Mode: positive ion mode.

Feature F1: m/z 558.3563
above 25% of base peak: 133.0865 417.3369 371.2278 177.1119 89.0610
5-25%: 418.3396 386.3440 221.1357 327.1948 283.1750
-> Level 3: LPE 24:4 | C29H52NO7P | [M+H]+. Elutes at 464 s.
Peak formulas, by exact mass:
- 327.1948 = C14H32O6P+
- 417.3369 = C27H45O3+ (loss of C2H8NO4P)

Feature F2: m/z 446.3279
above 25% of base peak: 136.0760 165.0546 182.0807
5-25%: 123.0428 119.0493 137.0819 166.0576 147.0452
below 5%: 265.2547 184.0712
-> Ion formula C27H44NO4+; adduct and structure open. (p = 1.00). Elutes at 493 s.
Peak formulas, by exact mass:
- 119.0493 = C8H7O+
- 136.0760 = C8H10NO+
- 147.0452 = C9H7O2+
- 165.0546 = C9H9O3+
- 182.0807 = C9H12NO3+

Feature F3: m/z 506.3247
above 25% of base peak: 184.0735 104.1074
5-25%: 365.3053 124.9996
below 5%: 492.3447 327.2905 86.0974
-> Ion formula C25H49NO7P+; adduct and structure open. Likely class: Glycerophospholipids. (p = 0.99). Elutes at 439 s.
Peak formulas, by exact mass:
- 104.1074 = C5H14NO+
- 124.9996 = C2H6O4P+
- 184.0735 = C5H15NO4P+
- 365.3053 = C23H41O3+ (loss of C2H8NO4P)

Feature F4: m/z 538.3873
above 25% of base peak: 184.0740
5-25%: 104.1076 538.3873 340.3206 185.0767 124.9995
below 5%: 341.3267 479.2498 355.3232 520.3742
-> [M+H]+ of LPC 19:0, C27H56NO7P (rule-based lipid annotation). Elutes at 473 s.
Peak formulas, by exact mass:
- 104.1076 = C5H14NO+
- 124.9995 = C2H6O4P+
- 184.0740 = C5H15NO4P+
- 340.3206 = C21H42NO2+ (loss of C6H15O5P)
- 538.3873 = precursor

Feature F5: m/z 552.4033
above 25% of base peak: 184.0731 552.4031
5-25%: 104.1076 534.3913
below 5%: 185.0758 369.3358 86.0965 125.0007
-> [M+H]+ of LPC 20:0, C28H58NO7P (rule-based lipid annotation). The spectrum gives chain length, not branching or attachment site. Elutes at 499 s.
Peak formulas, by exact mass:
- 104.1076 = C5H14NO+
- 184.0731 = C5H15NO4P+
- 534.3913 = C28H57NO6P+ (loss of H2O)
- 552.4031 = precursor

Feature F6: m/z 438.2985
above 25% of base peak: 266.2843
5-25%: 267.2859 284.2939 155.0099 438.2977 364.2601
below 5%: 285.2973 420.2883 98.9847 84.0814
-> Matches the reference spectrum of LPE O-16:1: C21H44NO6P, ion [M+H]+. (ether lysophosphatidylethanolamine). Elutes at 430 s.
Peak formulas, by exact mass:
- 84.0814 = C5H10N+
- 98.9847 = H4O4P+
- 155.0099 = C3H8O5P+
- 266.2843 = C18H36N+ (loss of C3H9O6P)
- 284.2939 = C18H38NO+ (loss of C3H7O5P)
- 364.2601 = C18H39NO4P+ (loss of C3H6O2)
- 420.2883 = C21H43NO5P+ (loss of H2O)
- 438.2977 = precursor

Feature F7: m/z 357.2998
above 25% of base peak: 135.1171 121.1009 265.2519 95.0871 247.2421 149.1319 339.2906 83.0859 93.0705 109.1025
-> Lipid MG 18:1 (C21H40O4, [M+H]+), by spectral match. Elutes at 516 s.
Peak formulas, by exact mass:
- 83.0859 = C6H11+
- 93.0705 = C7H9+
- 121.1009 = C9H13+
- 135.1171 = C10H15+
- 149.1319 = C11H17+
- 247.2421 = C18H31+ (loss of C3H10O4)
- 265.2519 = C18H33O+ (loss of C3H8O3)
- 339.2906 = C21H39O3+ (loss of H2O)

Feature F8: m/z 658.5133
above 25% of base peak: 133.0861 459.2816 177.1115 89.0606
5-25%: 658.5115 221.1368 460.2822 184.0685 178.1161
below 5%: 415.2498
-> C33H72NO11+; most likely C33H68O11 as [M+NH4]+. No structure assigned. Likely class: Organooxygen compounds. (p = 0.92). Elutes at 484 s.
Peak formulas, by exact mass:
- 89.0606 = C4H9O2+
- 133.0861 = C6H13O3+
- 177.1115 = C8H17O4+
- 459.2816 = C20H43O11+ (loss of C13H29N)
- 658.5115 = precursor
Candidates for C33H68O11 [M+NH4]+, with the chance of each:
- 13% CCCCCCCCCCCC(C)OCCOCCOCCOCCOCCOCCOCCOCCOCCOCCO
- 11% C13-Alcohol-10-ethoxylate, CCCCCCCCCCCCCOCCOCCOCCOCCOCCOCCOCCOCCOCCOCCO
- 76% something else

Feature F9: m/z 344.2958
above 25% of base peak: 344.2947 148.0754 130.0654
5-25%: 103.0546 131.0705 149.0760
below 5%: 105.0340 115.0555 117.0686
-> Ion formula C23H38NO+; adduct and structure open. (p = 0.99). Elutes at 537 s.
Peak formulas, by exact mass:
- 103.0546 = C8H7+
- 105.0340 = C7H5O+
- 130.0654 = C9H8N+
- 148.0754 = C9H10NO+ (loss of C14H28)
- 344.2947 = precursor
Candidates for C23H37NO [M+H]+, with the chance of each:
- 10% CCCCCCCCCCCCCCNC(=O)C=Cc1ccccc1 (in silico)
- 8% CCCCCCCCCCCCCC[N+]([O-])=CC=Cc1ccccc1 (in silico)
- 82% something else

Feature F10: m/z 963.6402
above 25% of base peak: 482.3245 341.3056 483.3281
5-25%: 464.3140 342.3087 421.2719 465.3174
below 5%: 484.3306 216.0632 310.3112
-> Ion formula C46H97N2O14P2+; adduct and structure open. Likely class: Glycerophospholipids. (p = 0.95). Elutes at 454 s.
Peak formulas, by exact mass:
- 341.3056 = C21H41O3+
- 464.3140 = C23H47NO6P+
- 482.3245 = C23H49NO7P+

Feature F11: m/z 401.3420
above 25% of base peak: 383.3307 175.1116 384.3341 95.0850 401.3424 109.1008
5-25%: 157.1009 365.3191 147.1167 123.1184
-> C27H45O2+; most likely C27H44O2 as [M+H]+. No structure assigned. Likely class: Steroids and steroid derivatives. (p = 0.91). Elutes at 552 s.
Peak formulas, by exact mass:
- 95.0850 = C7H11+
- 109.1008 = C8H13+
- 147.1167 = C11H15+
- 157.1009 = C12H13+
- 175.1116 = C12H15O+
- 383.3307 = C27H43O+ (loss of H2O)
- 401.3424 = precursor
Candidates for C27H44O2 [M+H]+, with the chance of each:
- 27% 7-Oxocholesterol, CC(C)CCCC(C)C1CCC2C3C(=O)C=C4CC(O)CCC4(C)C3CCC12C
- 10% 5.alpha.Cholest-7-ene-3.beta.ol-6-one, CC(C)CCCC(C)C1CCC2C3=CC(=O)C4CC(O)CCC4(C)C3CCC21C
- 7% alfacalcidol, C=C1C(=CC=C2CCCC3(C)C2CCC3C(C)CCCC(C)C)CC(O)CC1O
- 6% 7-Dehydrocholesterol 5,6-oxide, CC(C)CCCC(C)C1CCC2C3=CC4OC45CC(O)CCC5(C)C3CCC21C
- 4% CC(C)CCCC(C)C1CCC2C3C(C=O)=C4CC(O)CCC4(C)C3CCC12C
- 46% something else

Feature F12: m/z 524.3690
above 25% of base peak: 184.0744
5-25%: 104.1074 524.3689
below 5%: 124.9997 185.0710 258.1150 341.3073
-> Lipid: LPC 18:0 (C26H54NO7P, [M+H]+). Elutes at 497 s.
Peak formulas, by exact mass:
- 104.1074 = C5H14NO+
- 124.9997 = C2H6O4P+
- 184.0744 = C5H15NO4P+
- 524.3689 = precursor

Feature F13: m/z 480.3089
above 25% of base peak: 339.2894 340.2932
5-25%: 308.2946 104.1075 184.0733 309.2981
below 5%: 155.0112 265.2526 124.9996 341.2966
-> Ion formula C23H47NO7P+; adduct and structure open. Likely class: Glycerophospholipids. (p = 1.00). Elutes at 429 s.
Peak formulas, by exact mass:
- 104.1075 = C5H14NO+
- 155.0112 = C3H8O5P+
- 184.0733 = C5H15NO4P+
- 308.2946 = C20H38NO+ (loss of C3H9O6P)
- 339.2894 = C21H39O3+ (loss of C2H8NO4P)

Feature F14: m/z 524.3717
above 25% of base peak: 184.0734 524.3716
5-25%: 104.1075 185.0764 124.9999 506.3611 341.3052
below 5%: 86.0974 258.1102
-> lysophosphatidylcholine; LPC 18:0; C26H54NO7P; [M+H]+. Elutes at 458 s.
Peak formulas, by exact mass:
- 104.1075 = C5H14NO+
- 124.9999 = C2H6O4P+
- 184.0734 = C5H15NO4P+
- 341.3052 = C21H41O3+ (loss of C5H14NO4P)
- 506.3611 = C26H53NO6P+ (loss of H2O)
- 524.3716 = precursor

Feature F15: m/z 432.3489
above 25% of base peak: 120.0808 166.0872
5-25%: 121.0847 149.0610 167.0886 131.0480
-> [M+H]+ of C27H45NO3; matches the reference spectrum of CCCCCCCCCCCCCCCCCC(=O)NC(Cc1ccccc1)C(=O)O. Chain isomers are possible. Elutes at 563 s.
Peak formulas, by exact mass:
- 120.0808 = C8H10N+
- 166.0872 = C9H12NO2+

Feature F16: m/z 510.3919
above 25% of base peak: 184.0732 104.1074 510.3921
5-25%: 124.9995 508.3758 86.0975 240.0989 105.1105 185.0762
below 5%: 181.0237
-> [M+H]+ of LPC O-18:0, C26H56NO6P; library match, given at the level the spectrum supports. Class: ether lysophosphatidylcholine. Elutes at 471 s.
Peak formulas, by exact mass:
- 86.0975 = C5H12N+
- 104.1074 = C5H14NO+
- 124.9995 = C2H6O4P+
- 184.0732 = C5H15NO4P+
- 510.3921 = precursor

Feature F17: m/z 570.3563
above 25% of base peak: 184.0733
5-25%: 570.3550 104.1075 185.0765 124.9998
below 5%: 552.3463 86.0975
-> LPC 22:5, C30H52NO7P, [M+H]+; lysophosphatidylcholine by its class-specific fragments. Elutes at 428 s.
Peak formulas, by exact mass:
- 104.1075 = C5H14NO+
- 124.9998 = C2H6O4P+
- 184.0733 = C5H15NO4P+
- 552.3463 = C30H51NO6P+ (loss of H2O)
- 570.3550 = precursor

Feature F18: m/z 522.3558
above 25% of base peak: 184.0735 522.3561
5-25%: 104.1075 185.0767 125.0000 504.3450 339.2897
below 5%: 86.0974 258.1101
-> Lipid: LPC 18:1 (C26H52NO7P, [M+H]+). Elutes at 431 s.
Peak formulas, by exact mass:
- 86.0974 = C5H12N+
- 104.1075 = C5H14NO+
- 125.0000 = C2H6O4P+
- 184.0735 = C5H15NO4P+
- 339.2897 = C21H39O3+ (loss of C5H14NO4P)
- 504.3450 = C26H51NO6P+ (loss of H2O)
- 522.3561 = precursor

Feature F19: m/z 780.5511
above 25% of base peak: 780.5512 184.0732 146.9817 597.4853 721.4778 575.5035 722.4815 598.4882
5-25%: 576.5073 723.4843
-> Ion formula C42H80NNaO8P+; adduct and structure open. (p = 0.98). Elutes at 543 s.
Peak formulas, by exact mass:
- 146.9817 = C2H5NaO4P+
- 721.4778 = C39H71NaO8P+ (loss of C3H9N)
- 780.5512 = precursor

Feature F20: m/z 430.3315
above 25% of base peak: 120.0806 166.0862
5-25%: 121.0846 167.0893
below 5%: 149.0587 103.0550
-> C27H44NO3+; most likely C27H43NO3 as [M+H]+. No structure assigned. Likely class: Carboxylic acids and derivatives. (p = 1.00). Elutes at 537 s.
Peak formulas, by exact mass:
- 103.0550 = C8H7+
- 120.0806 = C8H10N+
- 166.0862 = C9H12NO2+

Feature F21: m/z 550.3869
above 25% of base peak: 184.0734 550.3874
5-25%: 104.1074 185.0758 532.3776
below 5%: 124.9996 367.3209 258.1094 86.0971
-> [M+H]+ of LPC 20:1, C28H56NO7P (rule-based lipid annotation). Elutes at 466 s.
Peak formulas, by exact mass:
- 104.1074 = C5H14NO+
- 124.9996 = C2H6O4P+
- 184.0734 = C5H15NO4P+
- 532.3776 = C28H55NO6P+ (loss of H2O)
- 550.3874 = precursor

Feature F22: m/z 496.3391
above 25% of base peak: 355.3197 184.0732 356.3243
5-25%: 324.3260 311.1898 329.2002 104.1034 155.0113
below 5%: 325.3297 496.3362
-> Ion formula C24H51NO7P+; adduct and structure open. Likely class: Glycerophospholipids. (p = 1.00). Elutes at 474 s.
Peak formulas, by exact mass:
- 155.0113 = C3H8O5P+
- 184.0732 = C5H15NO4P+
- 324.3260 = C21H42NO+ (loss of C3H9O6P)
- 355.3197 = C22H43O3+ (loss of C2H8NO4P)
- 496.3362 = precursor

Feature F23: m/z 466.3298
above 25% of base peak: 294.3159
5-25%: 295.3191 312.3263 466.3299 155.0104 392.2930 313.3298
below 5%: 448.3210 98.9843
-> C23H49NO6P+; most likely C23H48NO6P as [M+H]+. No structure assigned. Likely class: Glycerophospholipids. (p = 0.98). Elutes at 466 s.
Peak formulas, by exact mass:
- 98.9843 = H4O4P+
- 155.0104 = C3H8O5P+
- 294.3159 = C20H40N+ (loss of C3H9O6P)
- 312.3263 = C20H42NO+ (loss of C3H7O5P)
- 392.2930 = C20H43NO4P+ (loss of C3H6O2)
- 448.3210 = C23H47NO5P+ (loss of H2O)
- 466.3299 = precursor
Candidates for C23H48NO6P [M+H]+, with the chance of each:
- 9% CCCCCCCCC=CCCCCCCCCNCCOP(=O)(O)OCC(O)CO (in silico)
- 91% something else

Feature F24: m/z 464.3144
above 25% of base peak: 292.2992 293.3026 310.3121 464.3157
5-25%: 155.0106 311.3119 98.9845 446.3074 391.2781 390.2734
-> C23H47NO6P+; most likely C23H46NO6P as [M+H]+. No structure assigned. Likely class: Glycerophospholipids. (p = 0.99). Elutes at 441 s.
Peak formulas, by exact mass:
- 98.9845 = H4O4P+
- 155.0106 = C3H8O5P+
- 292.2992 = C20H38N+ (loss of C3H9O6P)
- 310.3121 = C20H40NO+ (loss of C3H7O5P)
- 464.3157 = precursor
Candidates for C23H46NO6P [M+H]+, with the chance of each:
- 14% CCCCCC=CCC=CCCCCCCCCNCCOP(=O)(O)OCC(O)CO (in silico)
- 86% something else

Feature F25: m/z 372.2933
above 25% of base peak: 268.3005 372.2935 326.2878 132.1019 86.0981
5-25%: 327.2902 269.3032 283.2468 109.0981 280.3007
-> C21H42NO2S+; most likely C21H41NO2S as [M+H]+. No structure assigned. (p = 0.92). Elutes at 530 s.
Peak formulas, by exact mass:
- 132.1019 = C6H14NO2+
- 268.3005 = C18H38N+ (loss of C3H4O2S)
- 280.3007 = C19H38N+ (loss of C2H4O2S)
- 283.2468 = C18H35S+ (loss of C3H7NO2)
- 326.2878 = C20H40NS+ (loss of CH2O2)
- 372.2935 = precursor
Candidates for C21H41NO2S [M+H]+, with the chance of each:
- 22% CCCCCCCCCCCCCCCCCC1NC(C(=O)O)CS1 (in silico)
- 78% something else

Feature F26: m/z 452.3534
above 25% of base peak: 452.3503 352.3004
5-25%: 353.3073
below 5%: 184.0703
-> Ion formula C30H46NO2+; adduct and structure open. (p = 0.94). Elutes at 501 s.
Peak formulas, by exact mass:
- 352.3004 = C25H38N+ (loss of C5H8O2)
- 353.3073 = C25H39N+•
- 452.3503 = precursor
Candidates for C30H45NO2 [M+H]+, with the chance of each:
- 6% CCC(C)CCCN(CC(CCc1ccccc1)CCc1ccccc1)C(=O)OC(C)(C)C
- 5% CCCCC(C)CN(CC(CCc1ccccc1)CCc1ccccc1)C(=O)OC(C)(C)C
- 89% something else

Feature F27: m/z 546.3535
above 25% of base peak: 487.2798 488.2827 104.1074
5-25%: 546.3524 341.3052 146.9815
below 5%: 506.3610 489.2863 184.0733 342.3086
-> Lipid LPC 18:0 (C26H54NO7P, [M+Na]+), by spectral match. Elutes at 459 s.
Peak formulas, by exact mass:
- 104.1074 = C5H14NO+
- 146.9815 = C2H5NaO4P+
- 341.3052 = C21H41O3+
- 487.2798 = C23H45NaO7P+ (loss of C3H9N)
- 546.3524 = precursor

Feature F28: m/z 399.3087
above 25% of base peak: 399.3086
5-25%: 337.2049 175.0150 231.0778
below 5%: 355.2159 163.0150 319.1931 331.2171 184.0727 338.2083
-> No annotation. Elutes at 491 s.

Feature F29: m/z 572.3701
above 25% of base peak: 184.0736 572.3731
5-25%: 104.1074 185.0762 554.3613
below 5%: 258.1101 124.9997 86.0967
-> [M+H]+ of LPC 22:4, C30H54NO7P (rule-based lipid annotation). Double-bond position and branching are not determined. Elutes at 437 s.
Peak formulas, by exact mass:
- 104.1074 = C5H14NO+
- 184.0736 = C5H15NO4P+
- 554.3613 = C30H53NO6P+ (loss of H2O)
- 572.3731 = precursor

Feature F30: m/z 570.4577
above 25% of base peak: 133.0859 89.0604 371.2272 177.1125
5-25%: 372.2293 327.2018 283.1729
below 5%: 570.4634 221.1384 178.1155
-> C29H64NO9+; most likely C29H60O9 as [M+NH4]+. No structure assigned. Likely class: Organooxygen compounds. (p = 0.95). Elutes at 486 s.
Peak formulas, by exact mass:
- 89.0604 = C4H9O2+
- 133.0859 = C6H13O3+
- 177.1125 = C8H17O4+
- 327.2018 = C14H31O8+
- 371.2272 = C16H35O9+ (loss of C13H29N)
- 570.4634 = precursor
Candidates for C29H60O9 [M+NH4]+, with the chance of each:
- 26% CCCCCCCCCCCC(C)OCCOCCOCCOCCOCCOCCOCCOCCO
- 14% CCCCCCCCCCCCCOCCOCCOCCOCCOCCOCCOCCOCCO
- 4% CCCCCCCCCCC(CC)OCCOCCOCCOCCOCCOCCOCCOCCO (in silico)
- 3% CCCCCCC(CCCCCC)OCCOCCOCCOCCOCCOCCOCCOCCO (in silico)
- 53% something else

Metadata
Source given for the study: food metagenome
Mass spectrometer: maXis
Preparation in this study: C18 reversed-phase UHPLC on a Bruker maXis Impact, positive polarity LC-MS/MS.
Run details: material: eggs benedict, egg yolk; method: maXis Impact C18 RP-UHPLC positive mode; setting: food
Data set: GFOP CMI workshop test data
